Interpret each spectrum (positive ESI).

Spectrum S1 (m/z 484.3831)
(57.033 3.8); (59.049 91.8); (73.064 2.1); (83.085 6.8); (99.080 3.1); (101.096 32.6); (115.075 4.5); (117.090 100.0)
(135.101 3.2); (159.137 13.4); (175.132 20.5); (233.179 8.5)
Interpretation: C24H54NO8+; most likely C24H50O8 as [M+NH4]+. No structure assigned. Class: Organooxygen compounds. Eluted at 9.0 min.
Fragment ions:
  59.049 = C3H7O+
  83.085 = C6H11+
  101.096 = C6H13O+
  115.075 = C6H11O2+
  117.090 = C6H13O2+
  159.137 = C9H19O2+
  175.132 = C9H19O3+
Ranked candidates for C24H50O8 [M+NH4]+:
  CCCOC(C)COC(C)COC(C)COC(C)COC(C)COC(C)COC(C)CO (33%)
  CC(O)COC(C)COC(C)COC(C)COC(C)COC(C)COC(C)COC(C)C (in silico) (13%)
  not listed (54%)

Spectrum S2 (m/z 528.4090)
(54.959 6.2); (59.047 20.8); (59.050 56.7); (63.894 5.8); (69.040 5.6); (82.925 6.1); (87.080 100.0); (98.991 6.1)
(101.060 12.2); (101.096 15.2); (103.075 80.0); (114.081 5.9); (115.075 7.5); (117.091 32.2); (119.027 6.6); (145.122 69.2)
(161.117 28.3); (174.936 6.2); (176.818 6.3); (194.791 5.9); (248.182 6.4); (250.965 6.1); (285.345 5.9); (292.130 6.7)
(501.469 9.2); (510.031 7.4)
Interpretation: C26H58NO9+; most likely C26H54O9 as [M+NH4]+. No structure assigned. Class: Organooxygen compounds. Eluted at 9.0 min.
Fragment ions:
  59.050 = C3H7O+
  87.080 = C5H11O+
  101.060 = C5H9O2+
  101.096 = C6H13O+
  103.075 = C5H11O2+
  115.075 = C6H11O2+
  117.091 = C6H13O2+
  145.122 = C8H17O2+
  161.117 = C8H17O3+
Ranked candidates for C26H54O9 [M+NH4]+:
  CCOC(C)COC(C)COC(C)COC(C)COC(C)COC(C)COC(C)COC(C)CO (24%)
  CCOCC(C)OCC(C)OCC(C)OCC(C)OCC(C)OCC(C)OCC(C)OCC(C)O (14%)
  not listed (62%)

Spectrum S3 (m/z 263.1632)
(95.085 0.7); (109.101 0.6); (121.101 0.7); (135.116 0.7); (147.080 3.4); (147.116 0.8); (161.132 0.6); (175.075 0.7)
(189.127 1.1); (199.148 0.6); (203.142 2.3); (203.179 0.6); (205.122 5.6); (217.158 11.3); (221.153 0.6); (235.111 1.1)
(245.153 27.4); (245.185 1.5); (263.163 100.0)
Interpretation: Ion formula C16H23O3+; adduct and structure open. Eluted at 9.0 min.
Fragment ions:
  147.080 = C10H11O+
  203.142 = C14H19O+
  205.122 = C13H17O2+
  217.158 = C15H21O+
  245.153 = C16H21O2+
  263.163 = C16H23O3+ (precursor)

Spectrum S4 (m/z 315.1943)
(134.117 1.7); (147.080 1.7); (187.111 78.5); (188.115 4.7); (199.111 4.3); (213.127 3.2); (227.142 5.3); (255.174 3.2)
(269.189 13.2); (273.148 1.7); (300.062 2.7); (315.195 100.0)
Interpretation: [M+H]+ of 1,4a-dimethyl-9-oxo-7-propan-2-yl-3,4,10,10a-tetrahydro-2H-phenanthrene-1-carboxylic acid (C20H26O3); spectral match. O=C(O)C1(C)CCCC2(C)c3ccc(C(C)C)cc3C(=O)CC12. Compound class: Lipids and lipid-like molecules > Prenol lipids. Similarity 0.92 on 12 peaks. Eluted at 9.2 min.
Fragment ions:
  147.080 = C10H11O+
  187.111 = C13H15O+
  199.111 = C14H15O+
  213.127 = C15H17O+
  227.142 = C16H19O+
  269.189 = C19H25O+
  273.148 = C17H21O3+
  315.195 = C20H27O3+ (precursor)

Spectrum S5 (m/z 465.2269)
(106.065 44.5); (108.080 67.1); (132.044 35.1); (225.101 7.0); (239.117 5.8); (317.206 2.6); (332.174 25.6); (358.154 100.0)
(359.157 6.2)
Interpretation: C29H29N4O2+; most likely C29H28N4O2 as [M+H]+. No structure assigned. Class: Benzene and substituted derivatives. Eluted at 9.2 min.
Fragment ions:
  106.065 = C7H8N+
  108.080 = C7H10N+
  132.044 = C8H6NO+
  225.101 = C14H13N2O+
  239.117 = C15H15N2O+
  332.174 = C21H22N3O+
  358.154 = C22H20N3O2+
Ranked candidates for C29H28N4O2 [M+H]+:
  Cc1ccc(NC(=O)Nc2ccc(Cc3ccc(NC(=O)Nc4ccc(C)cc4)cc3)cc2)cc1 (30%)
  Cc1cccc(NC(=O)Nc2ccc(Cc3ccc(NC(=O)Nc4cccc(C)c4)cc3)cc2)c1 (22%)
  Cc1ccccc1NC(=O)Nc1ccc(Cc2ccc(NC(=O)Nc3ccccc3C)cc2)cc1 (7%)
  not listed (41%)

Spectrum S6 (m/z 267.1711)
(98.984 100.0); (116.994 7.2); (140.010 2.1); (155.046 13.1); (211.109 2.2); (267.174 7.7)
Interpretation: C12H27O4P, seen as [M+H]+; assigned to Tributyl phosphate, CCCCOP(=O)(OCCCC)OCCCC. Class: Organic phosphoric acids and derivatives. Eluted at 9.3 min.
Fragment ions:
  98.984 = H4O4P+
  155.046 = C4H12O4P+
  267.174 = C12H28O4P+ (precursor)
Ranked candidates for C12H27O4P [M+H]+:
  Tributyl phosphate, CCCCOP(=O)(OCCCC)OCCCC (90%)
  not listed (10%)

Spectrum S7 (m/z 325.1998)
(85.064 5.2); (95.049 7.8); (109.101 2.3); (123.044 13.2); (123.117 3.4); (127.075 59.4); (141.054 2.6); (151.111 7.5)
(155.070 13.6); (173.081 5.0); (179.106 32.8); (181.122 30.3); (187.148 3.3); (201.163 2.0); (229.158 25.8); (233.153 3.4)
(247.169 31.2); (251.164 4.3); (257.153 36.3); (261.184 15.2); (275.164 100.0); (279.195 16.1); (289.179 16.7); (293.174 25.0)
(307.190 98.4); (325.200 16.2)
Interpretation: Ion formula C18H29O5+; adduct and structure open. Eluted at 9.3 min.
Fragment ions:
  85.064 = C5H9O+
  95.049 = C6H7O+
  123.044 = C7H7O2+
  127.075 = C7H11O2+
  151.111 = C10H15O+
  155.070 = C8H11O3+
  173.081 = C8H13O4+
  179.106 = C11H15O2+
  181.122 = C11H17O2+
  229.158 = C16H21O+
  247.169 = C16H23O2+
  251.164 = C15H23O3+
  257.153 = C17H21O2+
  261.184 = C17H25O2+
  275.164 = C17H23O3+
  279.195 = C17H27O3+
  289.179 = C18H25O3+
  293.174 = C17H25O4+
  307.190 = C18H27O4+
  325.200 = C18H29O5+ (precursor)

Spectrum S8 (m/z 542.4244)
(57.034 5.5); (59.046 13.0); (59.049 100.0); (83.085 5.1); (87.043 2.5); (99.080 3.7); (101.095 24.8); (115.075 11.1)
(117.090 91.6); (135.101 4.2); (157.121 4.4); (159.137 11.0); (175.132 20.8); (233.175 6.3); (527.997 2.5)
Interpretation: C27H60NO9+; most likely C27H56O9 as [M+NH4]+. No structure assigned. Class: Organooxygen compounds. Eluted at 9.3 min.
Fragment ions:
  57.034 = C3H5O+
  59.049 = C3H7O+
  83.085 = C6H11+
  101.095 = C6H13O+
  115.075 = C6H11O2+
  117.090 = C6H13O2+
  135.101 = C6H15O3+
  157.121 = C9H17O2+
  159.137 = C9H19O2+
  175.132 = C9H19O3+
  233.175 = C12H25O4+
Ranked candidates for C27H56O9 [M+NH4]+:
  CCCOC(C)COC(C)COC(C)COC(C)COC(C)COC(C)COC(C)COC(C)CO (22%)
  CC(O)COC(C)COC(C)COC(C)COC(C)COC(C)COC(C)COC(C)COC(C)C (in silico) (16%)
  not listed (62%)

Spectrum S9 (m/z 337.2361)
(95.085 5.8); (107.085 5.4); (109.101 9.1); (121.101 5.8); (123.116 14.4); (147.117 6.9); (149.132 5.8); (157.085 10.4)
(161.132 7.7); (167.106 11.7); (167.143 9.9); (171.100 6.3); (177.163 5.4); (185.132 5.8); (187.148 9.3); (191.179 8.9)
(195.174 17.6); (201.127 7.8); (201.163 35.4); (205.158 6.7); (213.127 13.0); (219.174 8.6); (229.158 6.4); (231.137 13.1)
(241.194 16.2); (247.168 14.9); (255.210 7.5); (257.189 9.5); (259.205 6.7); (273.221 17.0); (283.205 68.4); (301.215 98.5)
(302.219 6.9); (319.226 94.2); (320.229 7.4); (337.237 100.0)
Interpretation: Ion formula C20H33O4+; adduct and structure open. Eluted at 9.4 min.
Fragment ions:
  95.085 = C7H11+
  107.085 = C8H11+
  109.101 = C8H13+
  121.101 = C9H13+
  123.116 = C9H15+
  147.117 = C11H15+
  149.132 = C11H17+
  157.085 = C8H13O3+
  161.132 = C12H17+
  167.106 = C10H15O2+
  167.143 = C11H19O+
  171.100 = C9H15O3+
  177.163 = C13H21+
  185.132 = C14H17+
  187.148 = C14H19+
  191.179 = C14H23+
  195.174 = C13H23O+
  201.163 = C15H21+
  205.158 = C14H21O+
  219.174 = C15H23O+
  241.194 = C18H25+
  247.168 = C16H23O2+
  255.210 = C19H27+
  257.189 = C18H25O+
  259.205 = C18H27O+
  273.221 = C19H29O+
  283.205 = C20H27O+
  301.215 = C20H29O2+
  319.226 = C20H31O3+
  337.237 = C20H33O4+ (precursor)

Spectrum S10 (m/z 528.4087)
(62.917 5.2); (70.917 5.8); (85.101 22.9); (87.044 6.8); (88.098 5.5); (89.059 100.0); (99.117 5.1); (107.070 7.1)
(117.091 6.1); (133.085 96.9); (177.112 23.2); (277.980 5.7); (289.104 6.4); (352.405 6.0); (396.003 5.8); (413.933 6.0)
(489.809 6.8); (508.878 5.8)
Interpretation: C26H58NO9+; most likely C26H54O9 as [M+NH4]+. No structure assigned. Class: Organooxygen compounds. Eluted at 9.4 min.
Fragment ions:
  85.101 = C6H13+
  87.044 = C4H7O2+
  89.059 = C4H9O2+
  99.117 = C7H15+
  107.070 = C4H11O3+
  117.091 = C6H13O2+
  133.085 = C6H13O3+
  177.112 = C8H17O4+
Ranked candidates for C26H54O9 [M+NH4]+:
  CCCCCCCCCCOCCOCCOCCOCCOCCOCCOCCOCCO (47%)
  CC(C)CCCCCCCOCCOCCOCCOCCOCCOCCOCCOCCO (8%)
  CCCCCC(CCC)COCCOCCOCCOCCOCCOCCOCCOCCO (4%)
  not listed (41%)

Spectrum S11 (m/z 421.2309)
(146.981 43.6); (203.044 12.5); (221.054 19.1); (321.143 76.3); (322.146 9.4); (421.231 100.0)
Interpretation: C18H39NaO7P+; most likely C18H39O7P as [M+Na]+. No structure assigned. Class: Organic phosphoric acids and derivatives. Eluted at 9.6 min.
Fragment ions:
  146.981 = C2H5NaO4P+
  203.044 = C6H13NaO4P+
  221.054 = C6H15NaO5P+
  321.143 = C12H27NaO6P+
  421.231 = C18H39NaO7P+ (precursor)
Ranked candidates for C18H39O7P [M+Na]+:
  Tri(butoxyethyl)phosphate, CCCCOCCOP(=O)(OCCOCCCC)OCCOCCCC (17%)
  not listed (83%)

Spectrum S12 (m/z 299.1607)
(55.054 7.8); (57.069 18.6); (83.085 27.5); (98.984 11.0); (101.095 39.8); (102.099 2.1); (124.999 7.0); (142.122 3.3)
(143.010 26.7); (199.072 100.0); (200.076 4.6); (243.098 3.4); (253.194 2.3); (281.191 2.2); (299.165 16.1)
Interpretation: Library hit: Bis(2-butoxyethyl) hydrogen phosphate; C12H27O6P; [M+H]+; O(CCOCCCC)P(=O)(O)OCCOCCCC. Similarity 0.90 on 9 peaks. Eluted at 9.6 min.
Fragment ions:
  55.054 = C4H7+
  57.069 = C4H9+ (*CCCC)
  83.085 = C6H11+
  98.984 = H4O4P+
  101.095 = C6H13O+ (*CCOCCCC)
  143.010 = C2H8O5P+
  199.072 = C6H16O5P+ (*OP(=O)(O)OCCOCCCC)
  243.098 = C8H20O6P+ (*OCCOP(=O)(O)OCCOCCCC)

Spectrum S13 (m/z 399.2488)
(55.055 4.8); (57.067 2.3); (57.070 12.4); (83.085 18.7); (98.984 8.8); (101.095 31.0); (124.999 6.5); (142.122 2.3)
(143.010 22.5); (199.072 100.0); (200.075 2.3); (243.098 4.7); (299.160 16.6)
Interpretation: [M+H]+, C18H39O7P, CCCCOCCOP(=O)(OCCOCCCC)OCCOCCCC, Tri(butoxyethyl)phosphate [level 2]. Class: Organic phosphoric acids and derivatives. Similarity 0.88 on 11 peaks. Eluted at 9.6 min.
Fragment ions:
  57.070 = C4H9+
  83.085 = C6H11+
  98.984 = H4O4P+
  101.095 = C6H13O+
  124.999 = C2H6O4P+
  143.010 = C2H8O5P+
  199.072 = C6H16O5P+
  243.098 = C8H20O6P+
  299.160 = C12H28O6P+

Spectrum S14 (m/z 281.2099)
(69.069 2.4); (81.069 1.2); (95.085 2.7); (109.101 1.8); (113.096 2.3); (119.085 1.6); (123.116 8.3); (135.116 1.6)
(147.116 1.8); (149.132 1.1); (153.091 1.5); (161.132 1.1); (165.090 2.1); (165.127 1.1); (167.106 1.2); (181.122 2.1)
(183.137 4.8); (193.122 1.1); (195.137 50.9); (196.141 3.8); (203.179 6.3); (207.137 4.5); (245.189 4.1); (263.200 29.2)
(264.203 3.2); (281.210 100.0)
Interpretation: Ion formula C17H29O3+; adduct and structure open. Eluted at 9.6 min.
Fragment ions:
  69.069 = C5H9+
  95.085 = C7H11+
  113.096 = C7H13O+
  123.116 = C9H15+
  165.090 = C10H13O2+
  181.122 = C11H17O2+
  183.137 = C11H19O2+
  195.137 = C12H19O2+
  203.179 = C15H23+
  207.137 = C13H19O2+
  245.189 = C17H25O+
  263.200 = C17H27O2+
  281.210 = C17H29O3+ (precursor)

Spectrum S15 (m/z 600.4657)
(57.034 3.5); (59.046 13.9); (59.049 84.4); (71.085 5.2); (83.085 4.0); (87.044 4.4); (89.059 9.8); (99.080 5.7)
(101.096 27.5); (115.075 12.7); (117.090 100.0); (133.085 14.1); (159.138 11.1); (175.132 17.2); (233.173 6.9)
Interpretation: C30H66NO10+; most likely C30H62O10 as [M+NH4]+. No structure assigned. Class: Organooxygen compounds. Eluted at 9.7 min.
Fragment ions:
  59.049 = C3H7O+
  71.085 = C5H11+
  87.044 = C4H7O2+
  89.059 = C4H9O2+
  99.080 = C6H11O+
  101.096 = C6H13O+
  115.075 = C6H11O2+
  117.090 = C6H13O2+
  133.085 = C6H13O3+
  159.138 = C9H19O2+
  175.132 = C9H19O3+
  233.173 = C12H25O4+

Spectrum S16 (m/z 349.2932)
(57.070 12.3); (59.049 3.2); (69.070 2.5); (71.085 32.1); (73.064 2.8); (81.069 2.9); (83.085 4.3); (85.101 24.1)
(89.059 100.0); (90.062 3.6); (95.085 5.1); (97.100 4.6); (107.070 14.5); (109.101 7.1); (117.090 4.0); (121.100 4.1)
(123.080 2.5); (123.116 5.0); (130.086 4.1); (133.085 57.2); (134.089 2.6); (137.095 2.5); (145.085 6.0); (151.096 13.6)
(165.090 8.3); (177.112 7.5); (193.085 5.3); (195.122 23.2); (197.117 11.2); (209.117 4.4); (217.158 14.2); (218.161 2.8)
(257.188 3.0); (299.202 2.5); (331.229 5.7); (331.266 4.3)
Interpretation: C19H41O5+; most likely C19H40O5 as [M+H]+. No structure assigned. Class: Organooxygen compounds. Eluted at 9.8 min.
Fragment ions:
  57.070 = C4H9+
  71.085 = C5H11+
  83.085 = C6H11+
  85.101 = C6H13+
  95.085 = C7H11+
  97.100 = C7H13+
  107.070 = C4H11O3+
  109.101 = C8H13+
  121.100 = C9H13+
  123.116 = C9H15+
  145.085 = C7H13O3+
  151.096 = C6H15O4+
  195.122 = C8H19O5+
Ranked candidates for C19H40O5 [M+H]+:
  2-[2-[2-(2-undecoxyethoxy)ethoxy]ethoxy]ethanol, CCCCCCCCCCCOCCOCCOCCOCCO (43%)
  not listed (57%)

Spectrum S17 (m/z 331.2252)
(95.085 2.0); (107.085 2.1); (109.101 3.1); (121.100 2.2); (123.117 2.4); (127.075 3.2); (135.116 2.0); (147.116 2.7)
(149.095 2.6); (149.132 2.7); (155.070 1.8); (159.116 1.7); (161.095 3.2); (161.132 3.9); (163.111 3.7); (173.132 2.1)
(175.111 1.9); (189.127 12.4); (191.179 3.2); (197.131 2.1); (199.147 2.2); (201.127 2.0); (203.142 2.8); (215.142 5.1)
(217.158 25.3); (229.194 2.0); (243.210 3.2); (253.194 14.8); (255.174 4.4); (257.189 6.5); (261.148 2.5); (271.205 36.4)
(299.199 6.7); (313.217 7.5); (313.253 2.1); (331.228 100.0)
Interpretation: Not annotated. Eluted at 9.9 min.

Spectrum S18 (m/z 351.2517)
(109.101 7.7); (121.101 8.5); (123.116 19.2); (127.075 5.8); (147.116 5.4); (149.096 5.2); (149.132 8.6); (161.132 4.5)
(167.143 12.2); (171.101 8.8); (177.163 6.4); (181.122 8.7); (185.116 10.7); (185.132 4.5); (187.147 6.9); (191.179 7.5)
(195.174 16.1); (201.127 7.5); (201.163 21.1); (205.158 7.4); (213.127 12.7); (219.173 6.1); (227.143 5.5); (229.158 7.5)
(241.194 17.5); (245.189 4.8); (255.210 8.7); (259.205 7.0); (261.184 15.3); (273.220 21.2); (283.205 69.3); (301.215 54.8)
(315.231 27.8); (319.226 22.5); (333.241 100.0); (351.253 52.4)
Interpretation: Ion formula C21H35O4+; adduct and structure open. Eluted at 10.0 min.
Fragment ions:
  109.101 = C8H13+
  121.101 = C9H13+
  123.116 = C9H15+
  127.075 = C7H11O2+
  147.116 = C11H15+
  149.096 = C10H13O+
  149.132 = C11H17+
  161.132 = C12H17+
  167.143 = C11H19O+
  171.101 = C9H15O3+
  177.163 = C13H21+
  181.122 = C11H17O2+
  185.116 = C10H17O3+
  185.132 = C14H17+
  187.147 = C14H19+
  191.179 = C14H23+
  195.174 = C13H23O+
  201.163 = C15H21+
  205.158 = C14H21O+
  219.173 = C15H23O+
  241.194 = C18H25+
  245.189 = C17H25O+
  255.210 = C19H27+
  259.205 = C18H27O+
  261.184 = C17H25O2+
  273.220 = C19H29O+
  283.205 = C20H27O+
  301.215 = C20H29O2+
  315.231 = C21H31O2+
  319.226 = C20H31O3+
  333.241 = C21H33O3+
  351.253 = C21H35O4+ (precursor)

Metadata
Source given for the study: environmental samples
MS platform: LTQ Orbitrap Elite
Material: sea spray aerosol on filter
Project: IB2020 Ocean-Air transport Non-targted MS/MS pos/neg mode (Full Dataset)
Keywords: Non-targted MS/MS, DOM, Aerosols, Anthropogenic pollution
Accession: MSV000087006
